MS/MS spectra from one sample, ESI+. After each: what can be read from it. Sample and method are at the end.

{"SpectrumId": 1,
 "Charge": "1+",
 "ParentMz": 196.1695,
 "msms": [[55.019,5,"C3H3O+"],[55.055,100,"C4H7+"],[56.058,9],[57.071,35,"C4H9+"],[67.055,11,"C5H7+"],[68.058,5],[69.071,61,"C5H9+"],[70.074,5],[71.086,8,"C5H11+"],[72.081,5,"C4H10N+"],[79.055,10,"C6H7+"],[81.070,28,"C6H9+"],[82.066,6,"C5H8N+"],[82.074,7],[83.086,31,"C6H11+"],[84.045,9,"C4H6NO+"],[86.061,7,"C4H8NO+"],[93.070,20,"C7H9+"],[95.086,10,"C7H11+"],[96.089,10],[97.102,8,"C7H13+"],[100.076,6,"C5H10NO+"],[107.086,8,"C8H11+"],[111.117,6,"C8H15+"],[141.000,7]]}
-> Composition C12H22NO+; not identified further. It comes off at 0.7 min.

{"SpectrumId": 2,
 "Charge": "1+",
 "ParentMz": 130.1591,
 "msms": [[53.003,5],[57.071,41,"C4H9+"],[58.066,8,"C3H8N+"],[69.070,3,"C5H9+"],[70.066,3],[72.081,2,"C4H10N+"],[74.097,9,"C4H12N+"],[84.081,4],[85.102,31,"C6H13+"],[86.105,2],[97.008,2],[103.087,2],[130.159,100,"C8H20N+ (precursor)"]]}
-> Composition C8H20N+; not identified further. It comes off at 0.7 min.

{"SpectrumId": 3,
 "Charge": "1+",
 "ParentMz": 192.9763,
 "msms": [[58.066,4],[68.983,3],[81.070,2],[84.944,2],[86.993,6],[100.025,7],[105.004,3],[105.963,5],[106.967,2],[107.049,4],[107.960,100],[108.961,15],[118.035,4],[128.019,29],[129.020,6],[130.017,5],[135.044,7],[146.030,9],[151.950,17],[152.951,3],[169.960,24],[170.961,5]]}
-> Unknown. It comes off at 0.7 min.

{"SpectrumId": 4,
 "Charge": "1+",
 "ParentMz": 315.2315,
 "msms": [[53.003,2,"C3HO+"],[55.019,3,"C3H3O+"],[55.055,4,"C4H7+"],[67.055,15,"C5H7+"],[69.071,15,"C5H9+"],[79.055,9,"C6H7+"],[81.070,26,"C6H9+"],[82.074,3],[90.977,16],[91.055,9,"C7H7+"],[93.070,37,"C7H9+"],[95.049,9,"C6H7O+"],[95.086,2,"C7H11+"],[107.086,11,"C8H11+"],[109.065,5,"C7H9O+"],[109.101,3,"C8H13+"],[123.044,32,"C7H7O2+"],[123.117,2,"C9H15+"],[135.117,21,"C10H15+"],[136.120,2],[181.122,3],[193.122,31,"C12H17O2+"],[194.126,2],[207.138,3,"C13H19O2+"],[231.136,2],[235.169,4],[259.170,9,"C17H23O2+"],[315.231,100,"C21H31O2+ (precursor)"]]}
-> Ion C21H31O2+, likely [M+H]+ of C21H30O2; structure open. It comes off at 0.7 min.
Possible structures for C21H30O2 [M+H]+ (probability): delta9-Tetrahydrocannabinol, CCCCCc1cc(O)c2c(c1)OC(C)(C)C1CCC(C)=CC21, p=16%; Cannabidiol, C=C(C)C1CCC(C)=CC1c1c(O)cc(CCCCC)cc1O, p=14%; C=C(C)C1CC(C)C=CC1c1c(O)cc(CCCCC)cc1O, p=4%; C=C(C)C1CCC=C(C)C1c1c(O)cc(CCCCC)cc1O, p=4%; something else, p=62%

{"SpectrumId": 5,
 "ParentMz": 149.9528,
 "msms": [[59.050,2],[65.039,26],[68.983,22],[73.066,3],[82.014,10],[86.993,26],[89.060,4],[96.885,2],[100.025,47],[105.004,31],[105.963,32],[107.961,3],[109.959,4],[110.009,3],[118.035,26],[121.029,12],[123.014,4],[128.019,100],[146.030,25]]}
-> Not annotated. It comes off at 0.7 min.

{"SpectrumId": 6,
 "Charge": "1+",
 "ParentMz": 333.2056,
 "msms": [[67.055,6,"C5H7+"],[71.050,7,"C4H7O+"],[79.055,2],[81.070,3],[95.049,3],[107.050,3],[107.086,14,"C8H11+"],[109.101,5,"C8H13+"],[123.044,3],[125.096,8,"C8H13O+"],[150.031,12,"C8H6O3+•"],[153.091,52,"C9H13O2+"],[154.094,5],[196.961,6],[207.101,100,"C12H15O3+"],[208.104,12],[225.112,2],[257.152,2],[263.165,14,"C16H23O3+"],[264.167,2],[275.164,59],[276.167,11],[315.195,7,"C20H27O3+"],[315.230,6],[333.205,62,"C20H29O4+ (precursor)"]]}
-> Ion C20H29O4+, likely [M+H]+ of C20H28O4; structure open. Likely class: Benzopyrans. It comes off at 0.7 min.
Possible structures for C20H28O4 [M+H]+ (probability): Cannabichromanon, CCCCCc1cc(O)c2c(c1)OC(C)(C)C(CCC(C)=O)C2=O, p=53%; something else, p=47%

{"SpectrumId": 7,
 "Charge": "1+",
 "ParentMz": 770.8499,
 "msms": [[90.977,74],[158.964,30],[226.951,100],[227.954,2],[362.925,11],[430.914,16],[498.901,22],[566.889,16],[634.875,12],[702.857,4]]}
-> No annotation. It comes off at 0.8 min.

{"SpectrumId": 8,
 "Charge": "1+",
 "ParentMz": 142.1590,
 "msms": [[55.055,4,"C4H7+"],[58.066,29,"C3H8N+"],[59.069,2],[84.960,2],[142.159,100,"C9H20N+ (precursor)"]]}
-> Composition C9H20N+; not identified further. It comes off at 0.8 min.
Possible structures for C9H20N [M]+ (probability): 1,1-dimethyl-2-propylpyrrolidin-1-ium, CCCC1CCC[N+]1(C)C, p=16%; 1,1,2,2,3-pentamethylpyrrolidin-1-ium, CC1CC[N+](C)(C)C1(C)C, p=7%; 1,1,3,5-tetramethylpiperidin-1-ium, CC1CC(C)C[N+](C)(C)C1, p=7%; something else, p=70%

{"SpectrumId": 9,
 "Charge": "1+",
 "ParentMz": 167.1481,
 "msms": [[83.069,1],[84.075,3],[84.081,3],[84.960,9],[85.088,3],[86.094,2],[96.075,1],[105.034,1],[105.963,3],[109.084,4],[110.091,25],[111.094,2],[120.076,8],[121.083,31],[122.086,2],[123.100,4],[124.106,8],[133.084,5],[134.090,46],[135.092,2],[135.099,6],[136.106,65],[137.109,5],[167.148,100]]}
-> Unassigned. It comes off at 0.8 min.

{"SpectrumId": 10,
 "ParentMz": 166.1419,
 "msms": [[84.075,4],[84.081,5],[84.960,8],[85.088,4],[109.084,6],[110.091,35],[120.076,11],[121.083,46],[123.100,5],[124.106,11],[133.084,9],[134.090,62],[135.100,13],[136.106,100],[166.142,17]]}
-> No annotation. It comes off at 0.8 min.

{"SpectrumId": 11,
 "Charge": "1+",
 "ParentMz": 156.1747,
 "msms": [[55.055,10,"C4H7+"],[58.066,75,"C3H8N+"],[59.069,3],[69.071,11,"C5H9+"],[72.081,4,"C4H10N+"],[74.097,3,"C4H12N+"],[83.050,3],[83.086,2],[86.097,2],[156.175,100,"C10H22N+ (precursor)"]]}
-> Composition C10H22N+; not identified further. It comes off at 0.8 min.

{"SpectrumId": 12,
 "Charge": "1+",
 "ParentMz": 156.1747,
 "msms": [[53.039,3],[55.055,6,"C4H7+"],[58.066,15,"C3H8N+"],[59.069,5],[69.070,3],[70.066,5,"C4H8N+"],[74.097,3],[95.050,12],[95.086,6],[98.097,8,"C6H12N+"],[126.128,100,"C8H16N+"],[127.131,9],[140.143,20,"C9H18N+"],[141.151,17]]}
-> Composition C10H22N+; not identified further. It comes off at 0.8 min.

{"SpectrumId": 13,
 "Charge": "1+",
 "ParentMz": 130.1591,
 "msms": [[53.003,3],[57.071,38,"C4H9+"],[60.056,6],[85.102,41,"C6H13+"],[130.159,100,"C8H20N+ (precursor)"]]}
-> Composition C8H20N+; not identified further. It comes off at 0.8 min.

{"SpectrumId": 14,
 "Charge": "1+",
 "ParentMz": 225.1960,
 "msms": [[69.045,10,"C3H5N2+"],[81.045,9,"C4H5N2+"],[82.053,9],[95.061,71,"C5H7N2+"],[96.063,2],[96.069,9],[109.076,9,"C6H9N2+"],[121.076,11,"C7H9N2+"],[207.185,100,"C13H23N2+"],[208.189,21],[225.196,90,"C13H25N2O+ (precursor)"]]}
-> Ion C13H25N2O+, likely [M+H]+ of C13H24N2O; structure open. It comes off at 0.8 min.
Possible structures for C13H24N2O [M+H]+ (probability): 1-(1H-imidazol-2-yl)decan-1-ol, CCCCCCCCCC(O)c1ncc[nH]1, p=31%; something else, p=69%

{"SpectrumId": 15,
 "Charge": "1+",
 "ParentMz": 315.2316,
 "msms": [[53.003,3,"C3HO+"],[55.019,5,"C3H3O+"],[55.055,8,"C4H7+"],[57.071,3,"C4H9+"],[67.055,19,"C5H7+"],[69.071,19,"C5H9+"],[71.086,3,"C5H11+"],[79.055,18,"C6H7+"],[81.070,34,"C6H9+"],[91.055,17,"C7H7+"],[93.070,44,"C7H9+"],[95.050,14,"C6H7O+"],[105.070,4,"C8H9+"],[107.049,3,"C7H7O+"],[107.086,14,"C8H11+"],[109.065,4,"C7H9O+"],[109.101,14,"C8H13+"],[122.071,3],[123.044,39,"C7H7O2+"],[135.117,27,"C10H15+"],[137.059,4],[181.122,4],[193.122,39,"C12H17O2+"],[207.139,4,"C13H19O2+"],[233.154,4,"C15H21O2+"],[235.169,9,"C15H23O2+"],[259.169,9],[315.232,100,"C21H31O2+ (precursor)"]]}
-> Ion C21H31O2+, likely [M+H]+ of C21H30O2; structure open. It comes off at 0.8 min.
Possible structures for C21H30O2 [M+H]+ (probability): delta9-Tetrahydrocannabinol, CCCCCc1cc(O)c2c(c1)OC(C)(C)C1CCC(C)=CC21, p=16%; Cannabidiol, C=C(C)C1CCC(C)=CC1c1c(O)cc(CCCCC)cc1O, p=14%; C=C(C)C1CC(C)C=CC1c1c(O)cc(CCCCC)cc1O, p=4%; C=C(C)C1CCC=C(C)C1c1c(O)cc(CCCCC)cc1O, p=4%; something else, p=62%

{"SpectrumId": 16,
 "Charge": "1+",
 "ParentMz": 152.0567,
 "msms": [[55.030,2,"C2H3N2+"],[68.983,2],[79.055,2],[82.014,1],[82.041,1,"C3H4N3+"],[86.993,1],[89.060,1],[91.055,1],[93.070,1],[100.025,3],[105.004,2],[107.036,1],[107.050,1],[109.051,2,"C4H5N4+"],[110.035,13,"C4H4N3O+"],[110.060,1],[118.035,1],[128.019,4],[128.046,6],[129.021,1],[130.016,1],[134.046,1,"C5H4N5+"],[135.030,8,"C5H3N4O+"],[135.044,4],[146.029,1],[152.057,100,"C5H6N5O+ (precursor)"]]}
-> Composition C5H6N5O+; not identified further. It comes off at 0.8 min.

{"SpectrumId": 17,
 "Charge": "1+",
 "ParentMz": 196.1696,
 "msms": [[55.019,11,"C3H3O+"],[55.055,100,"C4H7+"],[56.058,7],[57.071,40,"C4H9+"],[67.055,22,"C5H7+"],[69.071,58,"C5H9+"],[70.074,7],[71.086,7,"C5H11+"],[74.932,23],[79.055,9,"C6H7+"],[81.070,27,"C6H9+"],[82.074,8],[83.050,6,"C5H7O+"],[83.086,25,"C6H11+"],[84.045,10,"C4H6NO+"],[84.960,28],[91.055,92,"C7H7+"],[92.058,6],[93.070,6,"C7H9+"],[95.086,9,"C7H11+"],[96.089,10],[96.114,5],[107.086,11,"C8H11+"],[110.097,7,"C7H12N+"],[110.105,5]]}
-> Composition C12H22NO+; not identified further. It comes off at 0.8 min.

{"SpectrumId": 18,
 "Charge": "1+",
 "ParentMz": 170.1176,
 "msms": [[55.019,13,"C3H3O+"],[55.055,100,"C4H7+"],[57.071,21,"C4H9+"],[58.066,7,"C3H8N+"],[67.055,25,"C5H7+"],[69.034,8,"C4H5O+"],[69.071,14,"C5H9+"],[72.045,12,"C3H6NO+"],[72.081,6,"C4H10N+"],[79.055,36,"C6H7+"],[81.071,16,"C6H9+"],[83.086,51,"C6H11+"],[86.061,11,"C4H8NO+"],[89.072,6],[91.055,6,"C7H7+"],[93.071,11,"C7H9+"],[97.102,57,"C7H13+"],[100.113,14,"C6H14N+"],[107.086,46,"C8H11+"],[109.101,7,"C8H13+"],[124.112,23,"C8H14N+"],[125.096,44,"C8H13O+"],[128.019,9],[135.081,16,"C9H11O+"],[139.073,6],[142.122,13,"C8H16NO+"],[153.091,5,"C9H13O2+"],[170.118,24,"C9H16NO2+ (precursor)"]]}
-> Composition C9H16NO2+; not identified further. It comes off at 0.9 min.
Possible structures (probability): 9-amino-9-oxononanoic acid, NC(=O)CCCCCCCC(=O)O as [M+H-H2O]+, p=7%; azecane-2,10-dione, O=C1CCCCCCCC(=O)N1 as [M+H]+, p=6%; something else, p=87%

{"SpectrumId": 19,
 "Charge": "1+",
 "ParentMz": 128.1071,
 "msms": [[55.055,22,"C4H7+"],[56.050,1,"C3H6N+"],[57.071,2,"C4H9+"],[58.030,4,"C2H4NO+"],[58.066,13,"C3H8N+"],[69.034,2,"C4H5O+"],[69.071,8,"C5H9+"],[70.066,2,"C4H8N+"],[72.045,2,"C3H6NO+"],[78.034,3],[81.070,4,"C6H9+"],[82.066,5,"C5H8N+"],[83.050,2,"C5H7O+"],[83.086,8,"C6H11+"],[85.051,5],[86.061,6,"C4H8NO+"],[86.097,5,"C5H12N+"],[96.045,9],[97.029,5],[98.097,3,"C6H12N+"],[100.076,3,"C5H10NO+"],[100.112,1,"C6H14N+"],[105.004,3],[110.097,8,"C7H12N+"],[112.076,1,"C6H10NO+"],[112.100,3],[113.035,1],[128.107,100,"C7H14NO+ (precursor)"]]}
-> Composition C7H14NO+; not identified further. It comes off at 0.9 min.

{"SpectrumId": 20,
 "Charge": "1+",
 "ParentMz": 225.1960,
 "msms": [[55.055,5,"C4H7+"],[56.943,2],[69.046,9,"C3H5N2+"],[81.045,7,"C4H5N2+"],[82.053,7],[93.070,2],[95.061,58,"C5H7N2+"],[96.069,9],[101.950,19],[109.076,9,"C6H9N2+"],[113.964,5],[119.961,8],[121.076,7,"C7H9N2+"],[123.091,2],[131.974,2],[136.099,2],[137.107,3],[137.971,6],[159.969,5],[160.987,7],[207.186,92,"C13H23N2+"],[208.189,12],[225.196,100,"C13H25N2O+ (precursor)"]]}
-> Ion C13H25N2O+, likely [M+H]+ of C13H24N2O; structure open. It comes off at 0.9 min.
Possible structures for C13H24N2O [M+H]+ (probability): 1-(1H-imidazol-2-yl)decan-1-ol, CCCCCCCCCC(O)c1ncc[nH]1, p=31%; something else, p=69%

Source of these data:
Source given for the study: Water
Preparation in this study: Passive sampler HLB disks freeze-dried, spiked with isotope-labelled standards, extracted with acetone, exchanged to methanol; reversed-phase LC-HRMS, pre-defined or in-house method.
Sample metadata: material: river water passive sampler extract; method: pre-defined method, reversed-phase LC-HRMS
Tags: Network
Repository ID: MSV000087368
